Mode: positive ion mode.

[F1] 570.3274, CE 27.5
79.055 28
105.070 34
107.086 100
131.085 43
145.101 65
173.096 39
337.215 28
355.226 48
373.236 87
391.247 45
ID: Likely formula C29H44O10 ([M+NH4]+, ion C29H48NO10+).
Peaks:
  79.055 C6H7+
  105.070 C8H9+
  107.086 C8H11+
  131.085 C10H11+
  145.101 C11H13+
  173.096 C12H13O+
  373.236 C23H33O4+ (loss of C6H15NO6)
  391.247 C23H35O5+ (loss of C6H13NO5)

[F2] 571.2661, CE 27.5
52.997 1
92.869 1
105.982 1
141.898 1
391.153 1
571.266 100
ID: Unknown.

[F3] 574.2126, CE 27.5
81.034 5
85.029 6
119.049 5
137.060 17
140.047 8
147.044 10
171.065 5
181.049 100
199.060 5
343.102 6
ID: Likely formula C25H32O14 ([M+NH4]+, ion C25H36NO14+). Class: Tannins.
Peaks:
  81.034 C5H5O+
  85.029 C4H5O2+
  119.049 C8H7O+
  137.060 C8H9O2+
  147.044 C9H7O2+
  171.065 C8H11O4+
  181.049 C9H9O4+
  199.060 C9H11O5+
  343.102 C15H19O9+

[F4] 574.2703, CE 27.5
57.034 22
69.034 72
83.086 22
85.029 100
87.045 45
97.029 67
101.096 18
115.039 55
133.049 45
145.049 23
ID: Likely formula C23H40O15 ([M+NH4]+, ion C23H44NO15+).
Peaks:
  57.034 C3H5O+
  69.034 C4H5O+
  83.086 C6H11+
  85.029 C4H5O2+
  87.045 C4H7O2+
  97.029 C5H5O2+
  101.096 C6H13O+
  115.039 C5H7O3+
  133.049 C5H9O4+
  145.049 C6H9O4+

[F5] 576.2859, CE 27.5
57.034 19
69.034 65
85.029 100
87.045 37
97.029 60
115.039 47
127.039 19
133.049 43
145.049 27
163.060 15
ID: Likely formula C23H42O15 ([M+NH4]+, ion C23H46NO15+).
Peaks:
  57.034 C3H5O+
  69.034 C4H5O+
  85.029 C4H5O2+
  87.045 C4H7O2+
  97.029 C5H5O2+
  115.039 C5H7O3+
  127.039 C6H7O3+
  133.049 C5H9O4+
  145.049 C6H9O4+
  163.060 C6H11O5+

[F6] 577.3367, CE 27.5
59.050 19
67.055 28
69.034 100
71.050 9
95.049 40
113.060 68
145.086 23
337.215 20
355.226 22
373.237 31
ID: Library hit: Oleandrin; C32H48O9; [M+H]+; COC1CC(OC2CCC3(C)C(CCC4C3CCC3(C)C(C5=CC(=O)OC5)C(OC(C)=O)CC43O)C2)OC(C)C1O.
Peaks:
  59.050 C3H7O+
  67.055 C5H7+
  69.034 C4H5O+
  71.050 C4H7O+
  95.049 C6H7O+
  113.060 C6H9O2+
  145.086 C7H13O3+
  355.226 C23H31O3+
  373.237 C23H33O4+

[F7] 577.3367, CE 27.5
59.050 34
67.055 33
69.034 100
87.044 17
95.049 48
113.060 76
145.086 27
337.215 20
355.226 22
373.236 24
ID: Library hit: Oleandrin; C32H48O9; [M+H]+; C1(OC(C)=O)CC2(O)C3CCC4CC(OC5CC(OC)C(O)C(C)O5)CCC4(C)C3CCC2(C)C1C1=CC(=O)OC1. Class: Lipids and lipid-like molecules / Steroids and steroid derivatives.
Peaks:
  59.050 C3H7O+
  67.055 C5H7+
  69.034 C4H5O+
  87.044 C4H7O2+
  95.049 C6H7O+
  113.060 C6H9O2+
  145.086 C7H13O3+
  355.226 C23H31O3+
  373.236 C23H33O4+

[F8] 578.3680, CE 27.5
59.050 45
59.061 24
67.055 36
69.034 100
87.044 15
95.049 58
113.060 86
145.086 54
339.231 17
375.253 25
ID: Likely formula C32H48O8 ([M+NH4]+, ion C32H52NO8+). Class: Steroids and steroid derivatives.
Peaks:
  59.050 C3H7O+
  67.055 C5H7+
  69.034 C4H5O+
  87.044 C4H7O2+
  95.049 C6H7O+
  113.060 C6H9O2+
  145.086 C7H13O3+
  339.231 C23H31O2+
  375.253 C23H35O4+

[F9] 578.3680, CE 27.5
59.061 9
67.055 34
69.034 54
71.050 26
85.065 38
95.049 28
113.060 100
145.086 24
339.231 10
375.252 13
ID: Likely formula C32H48O8 ([M+NH4]+, ion C32H52NO8+). Class: Steroids and steroid derivatives.
Peaks:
  67.055 C5H7+
  69.034 C4H5O+
  71.050 C4H7O+
  85.065 C5H9O+
  95.049 C6H7O+
  113.060 C6H9O2+
  145.086 C7H13O3+
  339.231 C23H31O2+
  375.252 C23H35O4+

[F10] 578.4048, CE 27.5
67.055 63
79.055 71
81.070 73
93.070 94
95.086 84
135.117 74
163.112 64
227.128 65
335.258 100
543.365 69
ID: Likely formula C33H52O7 ([M+NH4]+, ion C33H56NO7+).
Peaks:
  67.055 C5H7+
  79.055 C6H7+
  81.070 C6H9+
  93.070 C7H9+
  95.086 C7H11+
  135.117 C10H15+
  163.112 C11H15O+
  227.128 C12H19O4+
  335.258 C21H35O3+

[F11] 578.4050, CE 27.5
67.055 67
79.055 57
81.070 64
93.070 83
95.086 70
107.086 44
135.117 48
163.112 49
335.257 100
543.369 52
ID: Likely formula C33H52O7 ([M+NH4]+, ion C33H56NO7+).
Peaks:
  67.055 C5H7+
  79.055 C6H7+
  81.070 C6H9+
  93.070 C7H9+
  95.086 C7H11+
  107.086 C8H11+
  135.117 C10H15+
  163.112 C11H15O+
  335.257 C21H35O3+
  543.369 C33H51O6+ (loss of H2O + NH3)

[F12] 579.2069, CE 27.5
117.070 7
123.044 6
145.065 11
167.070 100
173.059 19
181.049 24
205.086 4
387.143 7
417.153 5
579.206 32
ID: The ion is C28H35O13+.
Peaks:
  117.070 C9H9+
  123.044 C7H7O2+
  145.065 C10H9O+
  167.070 C9H11O3+
  173.059 C11H9O2+
  181.049 C9H9O4+
  205.086 C12H13O3+
  387.143 C21H23O7+ (loss of C7H12O6)
  579.206 precursor

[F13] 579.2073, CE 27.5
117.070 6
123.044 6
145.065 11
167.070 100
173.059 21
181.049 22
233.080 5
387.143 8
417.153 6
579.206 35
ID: The ion is C28H35O13+. Class: Lignan glycosides.
Peaks:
  117.070 C9H9+
  123.044 C7H7O2+
  145.065 C10H9O+
  167.070 C9H11O3+
  173.059 C11H9O2+
  181.049 C9H9O4+
  233.080 C13H13O4+
  387.143 C21H23O7+ (loss of C7H12O6)
  417.153 C22H25O8+ (loss of C6H10O5)
  579.206 precursor

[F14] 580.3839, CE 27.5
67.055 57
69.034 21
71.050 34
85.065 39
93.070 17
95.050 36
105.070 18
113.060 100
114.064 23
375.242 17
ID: Likely formula C32H50O8 ([M+NH4]+, ion C32H54NO8+).
Peaks:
  67.055 C5H7+
  69.034 C4H5O+
  71.050 C4H7O+
  85.065 C5H9O+
  93.070 C7H9+
  95.050 C6H7O+
  105.070 C8H9+
  113.060 C6H9O2+
  375.242 C22H33NO4+•

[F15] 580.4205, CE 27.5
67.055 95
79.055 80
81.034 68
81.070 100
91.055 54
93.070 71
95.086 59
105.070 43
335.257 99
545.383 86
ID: Likely formula C33H54O7 ([M+NH4]+, ion C33H58NO7+).
Peaks:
  67.055 C5H7+
  79.055 C6H7+
  81.034 C5H5O+
  81.070 C6H9+
  91.055 C7H7+
  93.070 C7H9+
  95.086 C7H11+
  105.070 C8H9+
  335.257 C21H35O3+
  545.383 C33H53O6+ (loss of H2O + NH3)

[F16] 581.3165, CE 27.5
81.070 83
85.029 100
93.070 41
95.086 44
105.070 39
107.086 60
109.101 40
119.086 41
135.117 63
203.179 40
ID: The ion is C27H49O13+.
Peaks:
  81.070 C6H9+
  85.029 C4H5O2+
  93.070 C7H9+
  95.086 C7H11+
  105.070 C8H9+
  107.086 C8H11+
  109.101 C8H13+
  119.086 C9H11+
  135.117 C10H15+
  203.179 C15H23+

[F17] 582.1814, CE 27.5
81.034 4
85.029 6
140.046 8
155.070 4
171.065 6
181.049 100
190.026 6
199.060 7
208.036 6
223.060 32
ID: The ion is C26H32NO14+. Class: Tannins.
Peaks:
  81.034 C5H5O+
  85.029 C4H5O2+
  155.070 C8H11O3+
  171.065 C8H11O4+
  181.049 C9H9O4+
  199.060 C9H11O5+
  223.060 C11H11O5+

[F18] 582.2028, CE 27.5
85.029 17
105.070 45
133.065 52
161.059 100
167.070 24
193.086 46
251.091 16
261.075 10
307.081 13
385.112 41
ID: Likely formula C23H32O16 ([M+NH4]+, ion C23H36NO16+).
Peaks:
  85.029 C4H5O2+
  105.070 C8H9+
  133.065 C9H9O+
  161.059 C10H9O2+
  167.070 C9H11O3+
  193.086 C11H13O3+
  251.091 C13H15O5+
  261.075 C14H13O5+
  307.081 C15H15O7+
  385.112 C17H21O10+ (loss of C6H15NO6)

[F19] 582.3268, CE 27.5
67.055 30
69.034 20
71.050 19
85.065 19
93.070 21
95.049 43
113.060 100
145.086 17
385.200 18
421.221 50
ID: Likely formula C30H44O10 ([M+NH4]+, ion C30H48NO10+).
Peaks:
  67.055 C5H7+
  69.034 C4H5O+
  71.050 C4H7O+
  85.065 C5H9O+
  93.070 C7H9+
  95.049 C6H7O+
  113.060 C6H9O2+
  145.086 C7H13O3+
  421.221 C23H33O7+ (loss of C7H15NO3)

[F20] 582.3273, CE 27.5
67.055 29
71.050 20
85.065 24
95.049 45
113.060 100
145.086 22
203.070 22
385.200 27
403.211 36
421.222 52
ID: Likely formula C30H44O10 ([M+NH4]+, ion C30H48NO10+).
Peaks:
  67.055 C5H7+
  71.050 C4H7O+
  85.065 C5H9O+
  95.049 C6H7O+
  113.060 C6H9O2+
  145.086 C7H13O3+
  203.070 C12H11O3+
  403.211 C23H31O6+ (loss of C7H17NO4)
  421.222 C23H33O7+ (loss of C7H15NO3)

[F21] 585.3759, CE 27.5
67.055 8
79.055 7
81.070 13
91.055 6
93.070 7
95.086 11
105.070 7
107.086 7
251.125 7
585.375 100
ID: Likely formula C33H54O7 ([M+Na]+, ion C33H54NaO7+).
Peaks:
  67.055 C5H7+
  79.055 C6H7+
  81.070 C6H9+
  91.055 C7H7+
  93.070 C7H9+
  95.086 C7H11+
  105.070 C8H9+
  107.086 C8H11+
  251.125 C12H20NaO4+
  585.375 precursor

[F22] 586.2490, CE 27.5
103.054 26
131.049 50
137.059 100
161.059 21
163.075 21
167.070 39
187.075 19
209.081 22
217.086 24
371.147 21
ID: Likely formula C27H36O13 ([M+NH4]+, ion C27H40NO13+).
Candidates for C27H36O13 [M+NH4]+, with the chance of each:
  COc1cc(C=CCO)ccc1OC(CO)C(OC1OC(CO)C(O)C(O)C1O)c1cc(OC)c(O)c(OC)c1 (0.09)
  COc1cc(C=CCO)ccc1OC(CO)C(O)c1cc(OC)c(OC2OC(CO)C(O)C(O)C2O)c(OC)c1 (0.04)
  Guaiacylglycerol beta-sinapyl ether 7-O-glucoside, COc1cc(C(OC2OC(CO)C(O)C(O)C2O)C(CO)Oc2c(OC)cc(C=CCO)cc2OC)ccc1O (0.04)
  something else (0.83)
Peaks:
  103.054 C8H7+
  131.049 C9H7O+
  137.059 C8H9O2+
  161.059 C10H9O2+
  163.075 C10H11O2+
  167.070 C9H11O3+
  187.075 C12H11O2+
  209.081 C11H13O4+
  217.086 C13H13O3+

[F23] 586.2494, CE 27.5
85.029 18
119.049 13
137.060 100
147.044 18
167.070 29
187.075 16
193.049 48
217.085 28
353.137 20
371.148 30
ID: Likely formula C27H36O13 ([M+NH4]+, ion C27H40NO13+). Class: Lignan glycosides.
Peaks:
  85.029 C4H5O2+
  119.049 C8H7O+
  137.060 C8H9O2+
  147.044 C9H7O2+
  167.070 C9H11O3+
  187.075 C12H11O2+
  193.049 C10H9O4+
  217.085 C13H13O3+

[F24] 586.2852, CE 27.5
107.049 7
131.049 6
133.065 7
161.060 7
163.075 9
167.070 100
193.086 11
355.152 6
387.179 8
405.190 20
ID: Likely formula C28H40O12 ([M+NH4]+, ion C28H44NO12+). Class: Lignan glycosides.
Candidates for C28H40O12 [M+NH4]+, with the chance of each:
  COc1cc(CC(CO)C(COC2OC(C)C(O)C(O)C2O)Cc2cc(OC)c(O)c(OC)c2)cc(OC)c1O (0.45)
  something else (0.55)
Peaks:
  107.049 C7H7O+
  131.049 C9H7O+
  133.065 C9H9O+
  161.060 C10H9O2+
  163.075 C10H11O2+
  167.070 C9H11O3+
  193.086 C11H13O3+

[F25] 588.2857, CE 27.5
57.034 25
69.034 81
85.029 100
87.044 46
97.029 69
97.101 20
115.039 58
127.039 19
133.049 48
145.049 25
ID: Likely formula C24H42O15 ([M+NH4]+, ion C24H46NO15+).
Peaks:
  57.034 C3H5O+
  69.034 C4H5O+
  85.029 C4H5O2+
  87.044 C4H7O2+
  97.029 C5H5O2+
  97.101 C7H13+
  115.039 C5H7O3+
  127.039 C6H7O3+
  133.049 C5H9O4+
  145.049 C6H9O4+

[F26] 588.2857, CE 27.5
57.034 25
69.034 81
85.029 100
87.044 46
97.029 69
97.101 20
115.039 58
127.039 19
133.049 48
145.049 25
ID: Likely formula C24H42O15 ([M+NH4]+, ion C24H46NO15+).
Peaks:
  57.034 C3H5O+
  69.034 C4H5O+
  85.029 C4H5O2+
  87.044 C4H7O2+
  97.029 C5H5O2+
  97.101 C7H13+
  115.039 C5H7O3+
  127.039 C6H7O3+
  133.049 C5H9O4+
  145.049 C6H9O4+

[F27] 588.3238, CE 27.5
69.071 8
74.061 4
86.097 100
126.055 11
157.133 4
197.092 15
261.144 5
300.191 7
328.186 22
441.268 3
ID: Likely formula C26H45N5O10 ([M+H]+, ion C26H46N5O10+). Class: Carboxylic acids and derivatives.
Candidates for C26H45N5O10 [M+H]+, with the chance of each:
  CCC(C)C(NC(=O)C(C)NC(=O)C(NC(C)=O)C(C)O)C(=O)NC(C(=O)NC(CCC(=O)O)C(=O)O)C(C)CC (in silico) (0.15)
  something else (0.85)
Peaks:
  69.071 C5H9+
  86.097 C5H12N+
  126.055 C6H8NO2+
  197.092 C9H13N2O3+
  261.144 C11H21N2O5+
  300.191 C14H26N3O4+
  328.186 C15H26N3O5+

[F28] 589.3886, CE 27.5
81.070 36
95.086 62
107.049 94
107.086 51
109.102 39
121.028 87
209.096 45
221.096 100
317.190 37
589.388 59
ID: Ion formula probably C38H53O5+.
Peaks:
  81.070 C6H9+
  95.086 C7H11+
  107.049 C7H7O+
  107.086 C8H11+
  109.102 C8H13+
  121.028 C7H5O2+
  209.096 C15H13O+
  221.096 C16H13O+
  317.190 C23H25O+
  589.388 precursor

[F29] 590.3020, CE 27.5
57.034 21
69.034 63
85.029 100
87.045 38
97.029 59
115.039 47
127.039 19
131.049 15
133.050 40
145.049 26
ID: Likely formula C24H44O15 ([M+NH4]+, ion C24H48NO15+). Class: Fatty Acyls.
Peaks:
  57.034 C3H5O+
  69.034 C4H5O+
  85.029 C4H5O2+
  87.045 C4H7O2+
  97.029 C5H5O2+
  115.039 C5H7O3+
  127.039 C6H7O3+
  131.049 C9H7O+
  133.050 C5H9O4+
  145.049 C6H9O4+

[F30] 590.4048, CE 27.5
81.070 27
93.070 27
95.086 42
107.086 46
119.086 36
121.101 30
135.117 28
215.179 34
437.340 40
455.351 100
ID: Likely formula C34H52O7 ([M+NH4]+, ion C34H56NO7+).
Peaks:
  81.070 C6H9+
  93.070 C7H9+
  95.086 C7H11+
  107.086 C8H11+
  119.086 C9H11+
  121.101 C9H13+
  135.117 C10H15+
  215.179 C16H23+
  437.340 C30H45O2+ (loss of C4H11NO5)
  455.351 C30H47O3+ (loss of C4H9NO4)

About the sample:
Study organism: Crataegus pinnatifida
Mass spectrometer: Q Exactive
Study: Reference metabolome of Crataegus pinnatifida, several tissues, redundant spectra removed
